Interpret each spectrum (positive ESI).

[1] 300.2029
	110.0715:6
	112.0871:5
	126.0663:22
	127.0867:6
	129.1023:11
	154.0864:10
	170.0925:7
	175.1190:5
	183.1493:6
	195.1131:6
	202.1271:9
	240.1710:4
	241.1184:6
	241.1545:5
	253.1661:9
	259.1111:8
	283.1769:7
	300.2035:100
C13H26N5O3+ fits the precursor and fragments; [M+H]+ of C13H25N5O3. Structure not assigned. It comes off at 0.6 min.

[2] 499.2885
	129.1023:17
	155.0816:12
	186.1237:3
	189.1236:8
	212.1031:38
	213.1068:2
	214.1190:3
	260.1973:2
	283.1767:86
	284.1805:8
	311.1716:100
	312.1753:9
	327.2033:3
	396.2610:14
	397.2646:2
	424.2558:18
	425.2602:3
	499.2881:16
C22H39N6O7+; most likely C22H38N6O7 as [M+H]+. No structure assigned. Estimated probability 0.99. It comes off at 1.8 min.

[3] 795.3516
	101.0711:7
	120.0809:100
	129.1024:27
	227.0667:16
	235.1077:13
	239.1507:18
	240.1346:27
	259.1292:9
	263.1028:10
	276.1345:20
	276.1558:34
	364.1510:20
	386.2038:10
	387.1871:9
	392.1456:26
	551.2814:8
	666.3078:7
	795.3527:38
C34H51N8O14+; most likely C34H50N8O14 as [M+H]+. No structure assigned. Estimated probability 0.99. It comes off at 1.8 min.

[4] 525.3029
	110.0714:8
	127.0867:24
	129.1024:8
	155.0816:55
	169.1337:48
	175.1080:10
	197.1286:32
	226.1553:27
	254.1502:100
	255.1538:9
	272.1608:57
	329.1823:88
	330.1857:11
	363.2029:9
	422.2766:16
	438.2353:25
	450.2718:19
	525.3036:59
C24H41N6O7+; most likely C24H40N6O7 as [M+H]+. No structure assigned. Class: Polypeptides. Estimated probability 0.90. It comes off at 1.9 min.
Chance of each structure for C24H40N6O7 [M+H]+: CC(C)C(NC(=O)C1CCCN1)C(=O)NCC(=O)N1CCCC1C(=O)NC(C(=O)NCC(=O)O)C(C)C (in silico), p=21% | none of these, p=79%

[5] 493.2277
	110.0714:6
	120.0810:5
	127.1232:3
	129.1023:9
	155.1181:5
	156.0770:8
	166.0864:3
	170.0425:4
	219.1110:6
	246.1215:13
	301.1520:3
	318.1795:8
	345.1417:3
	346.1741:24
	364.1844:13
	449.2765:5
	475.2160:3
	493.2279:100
C21H34N4NaO8+; most likely C21H34N4O8 as [M+Na]+. No structure assigned. This ion alone may not settle the call. Estimated probability 0.90. It comes off at 2.4 min.

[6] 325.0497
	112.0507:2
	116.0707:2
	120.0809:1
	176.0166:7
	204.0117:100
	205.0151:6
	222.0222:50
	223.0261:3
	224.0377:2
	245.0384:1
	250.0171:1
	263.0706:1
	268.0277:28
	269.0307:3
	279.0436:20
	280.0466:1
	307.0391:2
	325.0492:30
C13H13N2O6S+; most likely C13H12N2O6S as [M+H]+. No structure assigned. Estimated probability 0.96. It comes off at 2.9 min.

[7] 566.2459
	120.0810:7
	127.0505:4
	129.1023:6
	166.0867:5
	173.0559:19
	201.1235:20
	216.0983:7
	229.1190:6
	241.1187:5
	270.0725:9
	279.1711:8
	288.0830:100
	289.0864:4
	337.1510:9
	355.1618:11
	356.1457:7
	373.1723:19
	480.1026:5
Fragment formulas: 373.1723 C15H25N4O7+, 288.0830 C10H14N3O7+, 201.1235 C9H17N2O3+, 173.0559 C6H9N2O4+. C25H36N5O10+; most likely C25H35N5O10 as [M+H]+. No structure assigned. Estimated probability 0.98. It comes off at 3.0 min.

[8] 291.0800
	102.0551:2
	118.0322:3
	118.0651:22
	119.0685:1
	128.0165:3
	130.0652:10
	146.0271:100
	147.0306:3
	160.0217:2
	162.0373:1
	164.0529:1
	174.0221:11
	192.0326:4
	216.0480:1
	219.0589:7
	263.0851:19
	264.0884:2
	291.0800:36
Tentative composition C14H15N2O3S+. Estimated probability 0.69. It comes off at 3.5 min.

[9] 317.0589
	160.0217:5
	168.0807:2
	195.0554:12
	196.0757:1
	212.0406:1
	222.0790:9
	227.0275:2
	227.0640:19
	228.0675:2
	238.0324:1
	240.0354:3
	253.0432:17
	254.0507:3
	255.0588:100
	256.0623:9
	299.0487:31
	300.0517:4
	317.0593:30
C15H13N2O4S+; most likely C15H12N2O4S as [M+H]+. No structure assigned. Estimated probability 0.98. It comes off at 3.9 min.

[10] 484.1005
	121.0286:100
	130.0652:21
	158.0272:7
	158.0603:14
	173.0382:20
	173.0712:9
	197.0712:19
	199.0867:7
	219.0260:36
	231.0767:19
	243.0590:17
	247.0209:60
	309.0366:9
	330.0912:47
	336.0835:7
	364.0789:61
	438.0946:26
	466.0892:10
Main product ions: 364.0789 C16H18N3O3S2+, 121.0286 C7H5O2+. C23H22N3O5S2+; most likely C23H21N3O5S2 as [M+H]+. No structure assigned. Estimated probability 0.96. It comes off at 4.6 min.

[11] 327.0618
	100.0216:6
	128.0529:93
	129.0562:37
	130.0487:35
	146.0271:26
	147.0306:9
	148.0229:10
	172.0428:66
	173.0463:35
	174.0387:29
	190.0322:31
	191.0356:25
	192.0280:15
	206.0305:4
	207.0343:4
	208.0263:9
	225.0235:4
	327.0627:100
No confident match or formula. It comes off at 4.9 min.

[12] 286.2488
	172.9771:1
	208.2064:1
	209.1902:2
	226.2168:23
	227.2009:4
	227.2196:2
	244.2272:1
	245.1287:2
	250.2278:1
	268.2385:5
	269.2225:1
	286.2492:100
C15H32N3O2+; most likely C15H31N3O2 as [M+H]+. No structure assigned. Estimated probability 0.99. It comes off at 5.1 min.
Chance of each structure for C15H31N3O2 [M+H]+: 14-(diaminomethylideneamino)tetradecanoic acid, NC(N)=NCCCCCCCCCCCCCC(=O)O, p=31% | none of these, p=69%

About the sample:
Source: Pseudomonas sp. GV077
MS platform: Q Exactive
Preparation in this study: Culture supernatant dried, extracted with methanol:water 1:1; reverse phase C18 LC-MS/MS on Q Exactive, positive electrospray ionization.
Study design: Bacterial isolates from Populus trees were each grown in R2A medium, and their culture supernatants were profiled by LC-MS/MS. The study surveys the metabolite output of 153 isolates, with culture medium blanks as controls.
Medium: R2A
Extract: methanol-water (1:1)
Material: culture supernatant
Method: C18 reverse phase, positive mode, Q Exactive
Strain: Pseudomonas sp. GV077
Project: Populus trees 153 microbial isolates
Keywords: Populus tree, Plant-microbiome
MassIVE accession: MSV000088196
